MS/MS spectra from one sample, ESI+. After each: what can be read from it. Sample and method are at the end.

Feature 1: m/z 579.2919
301.141 100 C16H22NaO4+
579.293 20 C32H44NaO8+ precursor
561.487 12
543.480 1
519.326 1
Call: Composition C32H44NaO8+; not identified further. Retention 3.4 min.

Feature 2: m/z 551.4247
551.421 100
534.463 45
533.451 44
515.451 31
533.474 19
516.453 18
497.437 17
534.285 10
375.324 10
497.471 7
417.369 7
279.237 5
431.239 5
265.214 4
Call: Unknown. Retention 3.5 min.

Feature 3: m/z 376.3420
341.305 100 C21H41O3+
359.315 65 C21H43O4+
267.268 20 C18H35O+
376.342 16 C21H46NO4+ precursor
285.280 6 C18H37O2+
95.086 3
71.087 2
57.072 2
123.117 2
249.258 2
85.102 2
109.101 2
81.071 1
137.132 1
Call: C21H46NO4+; most likely C21H42O4 as [M+NH4]+. No structure assigned. Retention 3.6 min.

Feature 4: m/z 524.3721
524.369 100 C26H55NO7P+ precursor
184.073 14 C5H15NO4P+
471.419 8
489.427 7
507.433 5
489.450 4
104.106 2 C5H14NO+
506.338 2
489.412 1
506.362 1 C26H53NO6P+
189.172 1
453.410 1
86.097 1 C5H12N+
147.114 1
Call: LPC 18:0, C26H54NO7P, [M+H]+; lysophosphatidylcholine by its class-specific fragments. Retention 3.9 min.

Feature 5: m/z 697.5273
697.524 100 C37H75N2NaO6P+ precursor
638.451 41 C34H66NNaO6P+
514.458 22
695.307 2
146.981 1
474.468 1
492.479 1
Call: Lipid SM 32:1;O2 (C37H75N2O6P, [M+Na]+); chains and positions are not fixed. Retention 5.2 min.

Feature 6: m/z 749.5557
749.557 100 C41H79N2NaO6P+ precursor
690.482 22 C38H70NNaO6P+
566.489 14
691.565 4
184.073 1
711.533 1
747.169 1
Call: C41H79N2NaO6P+; most likely C41H79N2O6P as [M+Na]+. No structure assigned. Likely class: Sphingolipids. Retention 5.6 min.

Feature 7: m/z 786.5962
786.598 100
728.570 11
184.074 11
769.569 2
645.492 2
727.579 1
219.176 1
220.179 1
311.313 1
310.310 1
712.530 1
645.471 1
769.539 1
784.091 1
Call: Not annotated. Retention 5.6 min.

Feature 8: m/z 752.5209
752.521 100 C40H76NNaO8P+ precursor
693.449 16 C37H67NaO8P+
569.455 12
547.472 3
146.981 2 C2H5NaO4P+
750.117 1
Call: C40H76NNaO8P+; most likely C40H76NO8P as [M+Na]+. No structure assigned. Likely class: Glycerophospholipids. Retention 5.7 min.

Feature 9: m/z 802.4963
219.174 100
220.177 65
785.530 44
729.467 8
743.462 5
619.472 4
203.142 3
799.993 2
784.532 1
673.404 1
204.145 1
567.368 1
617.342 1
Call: No annotation. Retention 5.7 min.

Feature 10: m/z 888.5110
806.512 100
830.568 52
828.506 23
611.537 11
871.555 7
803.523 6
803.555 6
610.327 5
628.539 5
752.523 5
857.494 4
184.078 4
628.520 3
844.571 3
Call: No confident match or formula. Retention 5.7 min.

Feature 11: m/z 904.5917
627.534 100 C41H71O4+
904.593 21 C47H87NO13P+ precursor
887.567 21 C47H84O13P+
341.304 5 C21H41O3+
Call: C47H87NO13P+; most likely C47H83O13P as [M+NH4]+. No structure assigned. Likely class: Glycerophospholipids. Retention 5.9 min.

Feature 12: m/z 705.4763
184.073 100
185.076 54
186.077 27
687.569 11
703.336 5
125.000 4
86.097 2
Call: No confident match or formula. Retention 5.9 min.

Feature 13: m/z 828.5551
828.553 100 C46H80NNaO8P+ precursor
769.479 15 C43H71NaO8P+
645.486 13
623.506 1
825.909 1
184.074 1
146.981 1
Call: C46H80NNaO8P+; most likely C46H80NO8P as [M+Na]+. No structure assigned. Likely class: Glycerophospholipids. Retention 6.1 min.

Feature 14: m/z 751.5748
751.573 100 C41H81N2NaO6P+ precursor
692.500 23 C38H72NNaO6P+
568.507 13
749.178 1
Call: Lipid SM 36:2;O2 (C41H81N2O6P, [M+Na]+); chains and positions are not fixed. Retention 6.1 min.

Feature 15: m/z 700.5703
682.560 100 C40H76NO7+
700.568 52 C40H78NO8+ precursor
520.507 44 C34H66NO2+
264.268 32 C18H34N+
502.500 11 C34H64NO+
538.526 5
282.279 4 C18H36NO+
504.514 2
490.503 2
252.267 2
236.236 2
683.489 1
680.407 1
Call: hexosylceramide; HexCer 18:1;O2/16:0; C40H77NO8; [M+H]+. Retention 6.2 min.

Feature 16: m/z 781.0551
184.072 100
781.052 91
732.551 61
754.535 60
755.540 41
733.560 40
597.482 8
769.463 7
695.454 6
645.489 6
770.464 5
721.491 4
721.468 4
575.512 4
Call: No annotation. Retention 6.2 min.

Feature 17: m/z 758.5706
758.567 100 C42H81NO8P+ precursor
184.072 22 C5H15NO4P+
756.153 9
496.340 3 C24H51NO7P+
184.856 3
124.999 3 C2H6O4P+
185.064 1
502.329 1 C26H49NO6P+
86.097 1 C5H12N+
575.504 1 C37H67O4+
185.167 1
184.968 1
478.327 1
166.062 1
Call: PC 34:2, C42H80NO8P, [M+H]+; phosphatidylcholine by its class-specific fragments. Retention 6.3 min.

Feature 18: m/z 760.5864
760.584 100 C42H83NO8P+ precursor
184.073 23 C5H15NO4P+
758.162 6
125.000 2 C2H6O4P+
496.341 2 C24H51NO7P+
184.857 2
185.068 2
184.962 2
185.168 1
86.098 1
577.516 1 C37H69O4+
504.344 1 C26H51NO6P+
478.330 1
Call: PC 34:1, C42H82NO8P, [M+H]+; phosphatidylcholine by its class-specific fragments. Retention 6.7 min.

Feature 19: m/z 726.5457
726.545 100 C41H77NO7P+ precursor
337.274 41 C21H37O3+
390.277 23
585.525 21 C39H69O3+
363.290 5 C23H39O3+
460.283 3 C23H43NO6P+
364.260 2 C18H39NO4P+
708.538 2
292.299 1
724.235 1
339.290 1
305.283 1
464.313 1
263.240 1
Call: Lipid PE O-36:4 (C41H76NO7P, [M+H]+); chains and positions are not fixed. Retention 6.9 min.

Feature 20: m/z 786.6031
786.597 100 C44H85NO8P+ precursor
184.072 25 C5H15NO4P+
784.095 10
524.371 3 C26H55NO7P+
184.856 3
185.065 3
125.000 3 C2H6O4P+
185.168 2
184.965 1
603.534 1 C39H71O4+
86.097 1 C5H12N+
502.329 1 C26H49NO6P+
506.362 1
Call: Lipid: PC 36:2 (C44H84NO8P, [M+H]+). Retention 7.0 min.

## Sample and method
Source: Homo sapiens
Treatment: subcutaneous leptin
Clinical group: fatty liver disease (NAFLD)
Material: serum
Time: 1 month
Method: positive mode QTOF
Project: Metabolomics Workbench ST000677 - GNPS - Nonalcoholic steatohepatitis (NASH) changes with S.Q. Leptin administrations
